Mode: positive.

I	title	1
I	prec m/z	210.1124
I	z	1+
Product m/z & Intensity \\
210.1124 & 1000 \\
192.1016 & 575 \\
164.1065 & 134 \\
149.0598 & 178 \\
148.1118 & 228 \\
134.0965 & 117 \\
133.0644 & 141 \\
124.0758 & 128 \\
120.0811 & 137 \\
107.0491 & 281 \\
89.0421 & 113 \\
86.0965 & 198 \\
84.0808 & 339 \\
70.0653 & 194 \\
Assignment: The ion is C11H16NO3+. Estimated probability 0.99. Elutes at 0.9 min.
Assigned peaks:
  210.1124: C11H16NO3+ (precursor)
  192.1016: C11H14NO2+
  164.1065: C10H14NO+
  149.0598: C9H9O2+
  148.1118: C10H14N+
  134.0965: C9H12N+
  133.0644: C9H9O+
  124.0758: C7H10NO+
  120.0811: C8H10N+
  107.0491: C7H7O+
  86.0965: C5H12N+
  84.0808: C5H10N+
  70.0653: C4H8N+

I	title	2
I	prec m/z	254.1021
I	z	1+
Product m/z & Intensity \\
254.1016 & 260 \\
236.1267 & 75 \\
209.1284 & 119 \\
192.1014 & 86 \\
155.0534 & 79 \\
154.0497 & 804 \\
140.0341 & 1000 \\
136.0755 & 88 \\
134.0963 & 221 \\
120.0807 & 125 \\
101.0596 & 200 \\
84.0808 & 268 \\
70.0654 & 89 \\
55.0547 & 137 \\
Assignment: The ion is C12H16NO5+. Estimated probability 0.99. Elutes at 1.0 min.
Assigned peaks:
  254.1016: C12H16NO5+ (precursor)
  192.1014: C11H14NO2+
  154.0497: C7H8NO3+
  140.0341: C6H6NO3+
  136.0755: C8H10NO+
  134.0963: C9H12N+
  120.0807: C8H10N+
  101.0596: C5H9O2+
  84.0808: C5H10N+
  70.0654: C4H8N+
  55.0547: C4H7+

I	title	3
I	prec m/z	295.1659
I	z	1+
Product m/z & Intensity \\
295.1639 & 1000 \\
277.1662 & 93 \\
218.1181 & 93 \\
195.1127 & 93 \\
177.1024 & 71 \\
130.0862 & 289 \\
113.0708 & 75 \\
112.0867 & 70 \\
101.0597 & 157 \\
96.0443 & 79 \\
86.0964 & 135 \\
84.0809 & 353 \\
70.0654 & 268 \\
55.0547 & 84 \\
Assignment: The ion is C15H23N2O4+. Estimated probability 0.97. Elutes at 0.7 min.
Assigned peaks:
  295.1639: C15H23N2O4+ (precursor)
  218.1181: C13H16NO2+
  195.1127: C10H15N2O2+
  177.1024: C10H13N2O+
  113.0708: C5H9N2O+
  101.0597: C5H9O2+
  96.0443: C5H6NO+
  86.0964: C5H12N+
  84.0809: C5H10N+
  70.0654: C4H8N+
  55.0547: C4H7+
Ranked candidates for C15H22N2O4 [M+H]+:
  0.11 NCCCCC(NC(Cc1ccccc1)C(=O)O)C(=O)O
  0.89 not listed

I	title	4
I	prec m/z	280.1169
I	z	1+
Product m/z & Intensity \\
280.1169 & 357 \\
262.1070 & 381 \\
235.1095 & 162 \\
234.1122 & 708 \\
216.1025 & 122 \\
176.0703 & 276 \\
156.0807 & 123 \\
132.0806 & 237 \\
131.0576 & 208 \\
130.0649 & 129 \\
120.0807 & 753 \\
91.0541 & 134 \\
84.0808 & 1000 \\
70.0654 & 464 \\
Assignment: The ion is C14H18NO5+. May be an in-source fragment. Estimated probability 0.99. Elutes at 0.5 min.
Assigned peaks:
  280.1169: C14H18NO5+ (precursor)
  262.1070: C14H16NO4+
  234.1122: C13H16NO3+
  216.1025: C13H14NO2+
  176.0703: C10H10NO2+
  156.0807: C11H10N+
  132.0806: C9H10N+
  130.0649: C9H8N+
  120.0807: C8H10N+
  91.0541: C7H7+
  84.0808: C5H10N+
  70.0654: C4H8N+

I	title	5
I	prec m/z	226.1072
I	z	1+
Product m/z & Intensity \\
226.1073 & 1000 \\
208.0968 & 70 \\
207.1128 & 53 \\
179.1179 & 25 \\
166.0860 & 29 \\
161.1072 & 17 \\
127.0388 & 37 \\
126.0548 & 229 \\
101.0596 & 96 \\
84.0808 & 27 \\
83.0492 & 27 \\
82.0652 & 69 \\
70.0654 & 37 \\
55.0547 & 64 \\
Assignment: Likely formula C11H15NO4 ([M+H]+, ion C11H16NO4+). Estimated probability 0.91. Elutes at 0.7 min.
Assigned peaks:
  226.1073: C11H16NO4+ (precursor)
  208.0968: C11H14NO3+
  166.0860: C9H12NO2+
  127.0388: C6H7O3+
  126.0548: C6H8NO2+
  101.0596: C5H9O2+
  84.0808: C5H10N+
  83.0492: C5H7O+
  82.0652: C5H8N+
  70.0654: C4H8N+
  55.0547: C4H7+
Ranked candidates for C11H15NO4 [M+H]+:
  0.17 5-(3-hydroxy-2-methyl-4-oxo-1-pyridinyl)pentanoic acid, Cc1c(O)c(=O)ccn1CCCCC(=O)O
  0.06 Cc1cc(O)cc(=O)n1CCCCC(=O)O (in silico)
  0.77 not listed

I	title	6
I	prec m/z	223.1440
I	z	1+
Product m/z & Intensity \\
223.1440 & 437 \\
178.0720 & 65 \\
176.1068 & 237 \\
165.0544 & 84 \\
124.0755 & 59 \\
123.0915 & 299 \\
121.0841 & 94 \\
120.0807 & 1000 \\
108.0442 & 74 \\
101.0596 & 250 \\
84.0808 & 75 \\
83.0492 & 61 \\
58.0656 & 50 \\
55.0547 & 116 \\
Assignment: The ion is C12H19N2O2+. Estimated probability 0.97. Elutes at 0.7 min.
Assigned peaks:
  223.1440: C12H19N2O2+ (precursor)
  176.1068: C11H14NO+
  124.0755: C7H10NO+
  123.0915: C7H11N2+
  120.0807: C8H10N+
  108.0442: C6H6NO+
  101.0596: C5H9O2+
  84.0808: C5H10N+
  83.0492: C5H7O+
  58.0656: C3H8N+
  55.0547: C4H7+

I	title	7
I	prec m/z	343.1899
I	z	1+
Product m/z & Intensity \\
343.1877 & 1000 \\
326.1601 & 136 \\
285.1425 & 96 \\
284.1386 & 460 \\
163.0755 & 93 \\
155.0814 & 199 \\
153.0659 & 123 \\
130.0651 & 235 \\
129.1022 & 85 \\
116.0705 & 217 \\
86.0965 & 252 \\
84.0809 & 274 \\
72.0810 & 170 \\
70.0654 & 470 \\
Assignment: Likely formula C17H22N6O2 ([M+H]+, ion C17H23N6O2+). Estimated probability 0.91. Elutes at 1.0 min.
Assigned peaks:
  343.1877: C17H23N6O2+ (precursor)
  326.1601: C17H20N5O2+
  284.1386: C16H18N3O2+
  163.0755: C10H11O2+
  155.0814: C7H11N2O2+
  153.0659: C7H9N2O2+
  130.0651: C9H8N+
  129.1022: C6H13N2O+
  116.0705: C5H10NO2+
  86.0965: C5H12N+
  84.0809: C5H10N+
  72.0810: C4H10N+
  70.0654: C4H8N+
Ranked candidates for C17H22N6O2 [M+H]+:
  0.50 NC(N)=NCCCC1NC(=O)C(Cc2c[nH]c3ccccc23)NC1=O
  0.50 not listed

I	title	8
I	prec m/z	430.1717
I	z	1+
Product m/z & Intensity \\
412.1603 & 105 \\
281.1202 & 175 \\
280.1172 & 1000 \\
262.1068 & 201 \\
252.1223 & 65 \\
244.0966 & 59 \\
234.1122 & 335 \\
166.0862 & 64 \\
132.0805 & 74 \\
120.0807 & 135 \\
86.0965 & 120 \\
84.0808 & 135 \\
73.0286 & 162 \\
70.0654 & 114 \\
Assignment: Likely formula C19H27NO10 ([M+H]+, ion C19H28NO10+). Estimated probability 0.98. Elutes at 0.7 min.
Assigned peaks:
  412.1603: C19H26NO9+
  280.1172: C14H18NO5+
  262.1068: C14H16NO4+
  252.1223: C13H18NO4+
  234.1122: C13H16NO3+
  166.0862: C9H12NO2+
  132.0805: C9H10N+
  120.0807: C8H10N+
  86.0965: C5H12N+
  84.0808: C5H10N+
  73.0286: C3H5O2+
  70.0654: C4H8N+

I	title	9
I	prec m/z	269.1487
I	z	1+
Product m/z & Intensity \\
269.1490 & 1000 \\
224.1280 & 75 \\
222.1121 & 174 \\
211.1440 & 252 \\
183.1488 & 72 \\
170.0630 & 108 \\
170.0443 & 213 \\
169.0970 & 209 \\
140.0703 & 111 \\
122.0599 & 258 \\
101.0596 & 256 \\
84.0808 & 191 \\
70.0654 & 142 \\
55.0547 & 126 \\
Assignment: Level 4: C13H20N2O4 | [M+H]+. Elutes at 0.7 min.
Assigned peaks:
  269.1490: C13H21N2O4+ (precursor)
  224.1280: C12H18NO3+
  222.1121: C12H16NO3+
  211.1440: C11H19N2O2+
  183.1488: C10H19N2O+
  170.0443: C7H8NO4+
  169.0970: C8H13N2O2+
  140.0703: C7H10NO2+
  122.0599: C7H8NO+
  101.0596: C5H9O2+
  84.0808: C5H10N+
  70.0654: C4H8N+
  55.0547: C4H7+

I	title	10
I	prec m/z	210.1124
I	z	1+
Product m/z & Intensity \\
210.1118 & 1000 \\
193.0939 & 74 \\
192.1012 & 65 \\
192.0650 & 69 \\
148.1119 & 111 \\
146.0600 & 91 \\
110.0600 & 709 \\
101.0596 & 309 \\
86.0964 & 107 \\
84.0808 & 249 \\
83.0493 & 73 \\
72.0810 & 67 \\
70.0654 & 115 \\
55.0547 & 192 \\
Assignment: The ion is C11H16NO3+. Estimated probability 0.98. Elutes at 0.6 min.
Assigned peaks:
  210.1118: C11H16NO3+ (precursor)
  192.1012: C11H14NO2+
  148.1119: C10H14N+
  146.0600: C9H8NO+
  110.0600: C6H8NO+
  101.0596: C5H9O2+
  86.0964: C5H12N+
  84.0808: C5H10N+
  83.0493: C5H7O+
  72.0810: C4H10N+
  70.0654: C4H8N+
  55.0547: C4H7+

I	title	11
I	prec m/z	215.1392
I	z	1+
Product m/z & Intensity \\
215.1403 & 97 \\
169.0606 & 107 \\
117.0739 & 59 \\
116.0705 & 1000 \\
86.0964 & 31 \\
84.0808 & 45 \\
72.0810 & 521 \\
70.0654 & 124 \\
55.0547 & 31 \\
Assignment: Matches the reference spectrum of Valylproline. Formula C10H18N2O3, ion [M+H]+, structure CC(C)C(N)C(=O)N1CCCC1C(=O)O. Elutes at 0.6 min.
Assigned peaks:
  215.1403: C10H19N2O3+ (precursor)
  116.0705: C5H10NO2+ (*N1CCCC1C(=O)O)
  86.0964: C5H12N+
  84.0808: C5H10N+
  72.0810: C4H10N+ valine immonium
  70.0654: C4H8N+ pyrrolinium (proline/pyrrolidine immonium)
  55.0547: C4H7+

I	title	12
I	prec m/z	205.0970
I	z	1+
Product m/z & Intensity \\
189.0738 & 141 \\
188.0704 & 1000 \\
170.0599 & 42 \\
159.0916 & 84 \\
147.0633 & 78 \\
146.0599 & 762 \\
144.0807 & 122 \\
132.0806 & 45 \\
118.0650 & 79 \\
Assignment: [M+H]+ of Tryptophan (C11H12N2O2); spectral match. NC(Cc1c[nH]c2ccccc12)C(=O)O Ambiguous: O=C(O)CNCc1c[nH]c2ccccc12 fits too. Elutes at 0.9 min.
Assigned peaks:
  188.0704: C11H10NO2+
  170.0599: C11H8NO+
  159.0916: C10H11N2+
  146.0599: C9H8NO+
  144.0807: C10H10N+
  132.0806: C9H10N+
  118.0650: C8H8N+

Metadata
Species: Mus musculus
Mass spectrometer: Q Exactive
Method: C18 UHPLC, Q Exactive, positive mode
Material: feces
Strain: C57BL/6N
Project: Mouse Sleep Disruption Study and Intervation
